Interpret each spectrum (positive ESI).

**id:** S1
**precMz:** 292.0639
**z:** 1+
[122.999]=28
[128.061]=54
[129.069]=149 C10H9+ (C6H7Cl2N lost)
[158.975]=1000 C7H5Cl2+ (C9H11N lost)
[159.978]=69
[160.973]=562
[161.975]=24
[275.037]=26
Call: The ion is C16H16Cl2N+. (p = 1.00). Retention time: 3.6 min.

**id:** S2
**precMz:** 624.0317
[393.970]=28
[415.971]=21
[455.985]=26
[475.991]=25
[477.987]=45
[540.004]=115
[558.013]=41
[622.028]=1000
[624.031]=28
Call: No annotation. Retention time: 4.3 min.

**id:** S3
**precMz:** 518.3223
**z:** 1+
[104.106]=210 C5H14NO+
[105.110]=28
[125.000]=107 C2H6O4P+
[166.062]=38
[184.072]=1000 C5H15NO4P+
[185.075]=59
[258.108]=29
[441.235]=20
[500.312]=50 C26H47NO6P+ (H2O lost)
[518.323]=144 C26H49NO7P+ (precursor)
Call: LPC 18:3, C26H48NO7P, [M+H]+; lysophosphatidylcholine by its class-specific fragments. Retention time: 5.2 min.

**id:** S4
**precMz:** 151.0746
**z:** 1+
[64.081]=21
[71.007]=24
[77.984]=28
[80.981]=35
[81.074]=23
[89.041]=30
[91.054]=470 C7H7+ (C2H4O2 lost)
[92.057]=90
[95.863]=27
[102.041]=22
[102.059]=33
[103.053]=304 C8H7+ (CH4O2 lost)
[103.931]=36
[104.055]=30
[104.890]=22
[105.069]=1000 C8H9+ (CH2O2 lost)
[106.072]=213
[106.091]=31
[107.084]=161 C8H11+ (CO2 lost)
[108.091]=59
[123.077]=31
[133.065]=211 C9H9O+ (H2O lost)
[134.064]=30
Call: Ion C9H11O2+, likely [M+H]+ of C9H10O2; structure open. Class: Benzene and substituted derivatives. (p = 0.99). Retention time: 3.5 min.
Structure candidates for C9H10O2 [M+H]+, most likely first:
3,5-dimethylbenzoic acid, Cc1cc(C)cc(C(=O)O)c1, p=0.12
3,4-Dimethylbenzoic acid, Cc1ccc(C(=O)O)cc1C, p=0.05
2,4-dimethylbenzoic acid, Cc1ccc(C(=O)O)c(C)c1, p=0.04
none of these, p=0.79

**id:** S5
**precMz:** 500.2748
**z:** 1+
[93.069]=222 C7H9+
[95.086]=129 C7H11+
[97.065]=129 C6H9O+
[117.068]=163 C9H9+
[119.082]=316
[129.053]=187 C6H9O3+
[131.084]=469 C10H11+
[132.087]=153
[142.075]=126
[143.086]=113 C11H11+
[145.102]=161 C11H13+
[150.099]=126
[155.087]=198
[161.095]=156 C11H13O+
[169.100]=140 C13H13+
[173.128]=180
[175.106]=182
[201.165]=155
[237.148]=116 C14H21O3+
[337.115]=118
[341.243]=121
[359.256]=1000 C23H35O3+ (C2H8NO4P lost)
[360.256]=146
[423.172]=168
[451.128]=161
[451.170]=276
[452.177]=271
[453.183]=160
Call: [M+H]+ of LPE 20:5, C25H42NO7P (rule-based lipid annotation). Retention time: 5.1 min.

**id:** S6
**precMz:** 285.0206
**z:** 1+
[92.049]=134 C6H6N+ (C4H4ClN3O2S lost)
[108.044]=1000 C6H6NO+ (C4H4ClN3OS lost)
[109.047]=68
[130.016]=137 C4H5ClN3+ (C6H5NO2S lost)
[132.013]=44
[156.011]=846 C6H6NO2S+ (C4H4ClN3 lost)
[157.013]=48
[158.006]=30
[184.073]=24
Call: Sulfachloropyridazine, Nc1ccc(S(=O)(=O)Nc2ccc(Cl)nn2)cc1 or a close isomer (C10H9ClN4O2S, [M+H]+). Class: Benzene and substituted derivatives. (p = 0.94). Retention time: 2.7 min.
Structure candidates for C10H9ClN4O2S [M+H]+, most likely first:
Sulfachloropyridazine, Nc1ccc(S(=O)(=O)Nc2ccc(Cl)nn2)cc1, p=0.45
Sulfaclozine, Nc1ccc(S(=O)(=O)Nc2cncc(Cl)n2)cc1, p=0.04
none of these, p=0.51

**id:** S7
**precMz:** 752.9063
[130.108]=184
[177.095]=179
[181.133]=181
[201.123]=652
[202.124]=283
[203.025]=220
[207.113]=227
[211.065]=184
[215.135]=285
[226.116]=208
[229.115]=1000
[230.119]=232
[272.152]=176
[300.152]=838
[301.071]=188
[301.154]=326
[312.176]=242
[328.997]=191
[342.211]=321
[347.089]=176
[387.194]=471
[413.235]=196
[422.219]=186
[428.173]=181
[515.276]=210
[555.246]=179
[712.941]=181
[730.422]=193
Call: Not annotated. Retention time: 2.9 min.

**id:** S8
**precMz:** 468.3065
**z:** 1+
[104.106]=259 C5H14NO+
[124.998]=99 C2H6O4P+
[163.016]=37
[166.064]=48 C12H8N+
[184.072]=1000 C5H15NO4P+
[185.076]=51
[258.107]=52 C8H21NO6P+
[285.239]=56 C17H33O3+ (C5H14NO4P lost)
[450.293]=49 C22H45NO6P+ (H2O lost)
[451.299]=27
[468.308]=127 C22H47NO7P+ (precursor)
Call: Lipid: LPC 14:0 (C22H46NO7P, [M+H]+). Retention time: 5.0 min.

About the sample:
Species: Homo sapiens
MS platform: maXis
Study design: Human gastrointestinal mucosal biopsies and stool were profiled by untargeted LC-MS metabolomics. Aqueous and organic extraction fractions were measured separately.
Method: organic extract, maXis
Material: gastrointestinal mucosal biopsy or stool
Title: Human dataset
Tags: Human, Gastrointestinal tract
Accession: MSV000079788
